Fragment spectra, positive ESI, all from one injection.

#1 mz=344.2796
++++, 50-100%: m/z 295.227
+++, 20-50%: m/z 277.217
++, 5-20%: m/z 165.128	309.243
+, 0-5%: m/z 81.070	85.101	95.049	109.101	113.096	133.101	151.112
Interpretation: Ion formula C19H38NO4+; adduct and structure open. Class: Fatty Acyls. RT 10.6 min.
Peaks:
  165.128 C11H17O+
  277.217 C18H29O2+
  295.227 C18H31O3+
  309.243 C19H33O3+

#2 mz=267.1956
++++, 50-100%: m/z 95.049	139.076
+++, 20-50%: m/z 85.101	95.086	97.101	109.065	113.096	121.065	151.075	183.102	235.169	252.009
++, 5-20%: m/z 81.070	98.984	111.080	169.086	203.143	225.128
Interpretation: Ion formula C16H27O3+; adduct and structure open. RT 10.7 min.
Peaks:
  81.070 C6H9+
  85.101 C6H13+
  95.049 C6H7O+
  95.086 C7H11+
  97.101 C7H13+
  109.065 C7H9O+
  111.080 C7H11O+
  113.096 C7H13O+
  121.065 C8H9O+
  139.076 C8H11O2+
  151.075 C9H11O2+
  169.086 C9H13O3+
  183.102 C10H15O3+
  203.143 C14H19O+
  235.169 C15H23O2+

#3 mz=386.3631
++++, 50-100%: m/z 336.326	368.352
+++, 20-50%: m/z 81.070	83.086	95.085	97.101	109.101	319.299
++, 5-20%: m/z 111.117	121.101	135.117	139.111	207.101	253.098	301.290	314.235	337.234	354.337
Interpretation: Likely formula C23H47NO3 ([M+H]+, ion C23H48NO3+). Class: Fatty Acyls. RT 10.8 min.
Peaks:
  81.070 C6H9+
  83.086 C6H11+
  95.085 C7H11+
  97.101 C7H13+
  109.101 C8H13+
  111.117 C8H15+
  121.101 C9H13+
  135.117 C10H15+
  139.111 C9H15O+
  301.290 C22H37+
  319.299 C22H39O+
  336.326 C22H42NO+
  354.337 C22H44NO2+
  368.352 C23H46NO2+

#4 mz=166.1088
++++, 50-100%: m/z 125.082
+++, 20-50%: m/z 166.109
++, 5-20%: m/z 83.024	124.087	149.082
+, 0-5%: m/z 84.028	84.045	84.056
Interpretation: Ion formula C7H12N5+; adduct and structure open. RT 11.1 min.
Peaks:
  124.087 C6H10N3+
  125.082 C5H9N4+
  149.082 C7H9N4+
  166.109 precursor

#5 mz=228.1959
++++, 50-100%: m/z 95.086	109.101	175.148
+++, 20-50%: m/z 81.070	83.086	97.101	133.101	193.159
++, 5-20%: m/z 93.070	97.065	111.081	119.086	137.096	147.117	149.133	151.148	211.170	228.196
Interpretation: Ion formula C13H26NO2+; adduct and structure open. Class: Fatty Acyls. RT 11.2 min.
Peaks:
  81.070 C6H9+
  83.086 C6H11+
  93.070 C7H9+
  95.086 C7H11+
  97.065 C6H9O+
  97.101 C7H13+
  109.101 C8H13+
  111.081 C7H11O+
  119.086 C9H11+
  133.101 C10H13+
  147.117 C11H15+
  149.133 C11H17+
  151.148 C11H19+
  175.148 C13H19+
  193.159 C13H21O+
  211.170 C13H23O2+
  228.196 precursor

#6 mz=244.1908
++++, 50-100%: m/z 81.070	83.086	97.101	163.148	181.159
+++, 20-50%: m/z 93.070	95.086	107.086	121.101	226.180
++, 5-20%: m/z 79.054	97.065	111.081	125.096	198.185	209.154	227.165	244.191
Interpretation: Ion formula C13H26NO3+; adduct and structure open. RT 11.2 min.
Peaks:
  79.054 C6H7+
  81.070 C6H9+
  83.086 C6H11+
  93.070 C7H9+
  95.086 C7H11+
  97.065 C6H9O+
  97.101 C7H13+
  107.086 C8H11+
  111.081 C7H11O+
  121.101 C9H13+
  125.096 C8H13O+
  163.148 C12H19+
  181.159 C12H21O+
  198.185 C12H24NO+
  209.154 C13H21O2+
  226.180 C13H24NO2+
  227.165 C13H23O3+
  244.191 precursor

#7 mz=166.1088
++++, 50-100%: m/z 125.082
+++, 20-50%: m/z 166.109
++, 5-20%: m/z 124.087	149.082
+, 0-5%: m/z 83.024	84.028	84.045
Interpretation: Ion formula C7H12N5+; adduct and structure open. RT 11.3 min.
Peaks:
  124.087 C6H10N3+
  125.082 C5H9N4+
  149.082 C7H9N4+
  166.109 precursor

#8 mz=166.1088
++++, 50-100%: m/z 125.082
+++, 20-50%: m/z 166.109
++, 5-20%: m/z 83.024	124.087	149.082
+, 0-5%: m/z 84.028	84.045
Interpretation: Ion formula C7H12N5+; adduct and structure open. RT 11.4 min.
Peaks:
  124.087 C6H10N3+
  125.082 C5H9N4+
  149.082 C7H9N4+
  166.109 precursor

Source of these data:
Source given for the study: Ocean Environmental Samples
Acquired on: Q Exactive
Method: Q Exactive LC-MS
Dataset: 220420 PlumesBlooms EnvMetabOrbi
Repository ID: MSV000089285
